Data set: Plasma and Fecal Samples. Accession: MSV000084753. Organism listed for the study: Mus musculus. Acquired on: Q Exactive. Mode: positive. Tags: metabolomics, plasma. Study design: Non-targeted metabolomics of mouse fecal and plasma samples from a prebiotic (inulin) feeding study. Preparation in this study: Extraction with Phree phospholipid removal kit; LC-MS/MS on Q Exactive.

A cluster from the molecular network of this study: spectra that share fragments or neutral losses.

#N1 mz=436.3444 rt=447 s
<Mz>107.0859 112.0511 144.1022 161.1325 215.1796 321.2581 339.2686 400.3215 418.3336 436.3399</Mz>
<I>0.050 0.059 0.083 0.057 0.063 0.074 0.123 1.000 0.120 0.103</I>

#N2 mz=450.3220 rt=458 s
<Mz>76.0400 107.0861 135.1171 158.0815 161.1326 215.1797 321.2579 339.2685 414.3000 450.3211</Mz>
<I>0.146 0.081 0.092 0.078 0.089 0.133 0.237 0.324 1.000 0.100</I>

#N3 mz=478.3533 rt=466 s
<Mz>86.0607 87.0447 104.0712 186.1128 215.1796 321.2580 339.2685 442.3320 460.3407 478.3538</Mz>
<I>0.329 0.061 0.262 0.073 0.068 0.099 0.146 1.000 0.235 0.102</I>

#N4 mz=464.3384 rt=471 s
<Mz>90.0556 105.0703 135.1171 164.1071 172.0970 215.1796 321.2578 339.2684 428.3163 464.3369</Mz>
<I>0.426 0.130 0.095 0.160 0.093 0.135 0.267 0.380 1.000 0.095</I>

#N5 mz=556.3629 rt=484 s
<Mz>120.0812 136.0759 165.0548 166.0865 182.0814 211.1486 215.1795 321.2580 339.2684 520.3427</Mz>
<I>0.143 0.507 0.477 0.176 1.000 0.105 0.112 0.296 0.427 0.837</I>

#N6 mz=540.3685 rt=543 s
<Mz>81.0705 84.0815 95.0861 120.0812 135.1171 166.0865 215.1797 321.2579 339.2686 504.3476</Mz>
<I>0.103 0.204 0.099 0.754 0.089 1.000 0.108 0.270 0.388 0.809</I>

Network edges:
N5 = N6 +O (15.9944)
N5 = N4 +C6H4O (92.0245)
N5 = N3 +C5H2O (78.0096)
N6 = N2 +C7H6 (90.0465)
N4 = N1 +CO (27.9940)

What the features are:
N5: Neutral formula C33H49NO6 ([M+H]+); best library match Tyr-DCA, SMILES CC(CCC(=O)NC(Cc1ccc(O)cc1)C(=O)O)C1CCC2C3CCC4CC(O)CCC4(C)C3CC(O)C12C. Ambiguous: Tyr-CDCA (CC(CCC(=O)NC(Cc1ccc(O)cc1)C(=O)O)C1CCC2C3C(O)CC4CC(O)CCC4(C)C3CCC12C) fits too.
N6: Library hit: Phe-DCA; C33H49NO5; [M+H]+; CC(CCC(=O)NC(Cc1ccccc1)C(=O)O)C1CCC2C3CCC4CC(O)CCC4(C)C3CC(O)C12C. Alternative with the same formula: Phenylalanine conjugated chenodeoxycholic acid (CC(CCC(=O)NC(Cc1ccccc1)C(=O)O)C1CCC2C3C(O)CC4CC(O)CCC4(C)C3CCC12C).
N4: Peaks explained: 428.3163 C27H42NO3+, 339.2684 C24H35O+, 321.2578 C24H33+, 90.0556 C3H8NO2+. Ion formula C27H46NO5+; adduct and structure open. Likely class: Steroids and steroid derivatives. Confidence 1.00.
N3: Ion C28H48NO5+, likely [M+H]+ of C28H47NO5; structure open. Likely class: Steroids and steroid derivatives.
N2: Glycoursodeoxycholic acid, CC(CCC(=O)NCC(=O)O)C1CCC2C3C(O)CC4CC(O)CCC4(C)C3CCC12C or a close isomer (C26H43NO5, [M+H]+).
N1: Peaks explained: 418.3336 C26H44NO3+, 400.3215 C26H42NO2+, 339.2686 C24H35O+. Level 2: C26H45NO4 | [M+H]+ | CC(CCC(=O)NCCO)C1CCC2C3CCC4CC(O)CCC4(C)C3CC(O)C12C Alternative with the same formula: Chenodeoxycholyl Ethanolamine (CC(CCC(=O)NCCO)C1CCC2C3C(O)CC4CC(O)CCC4(C)C3CCC12C).
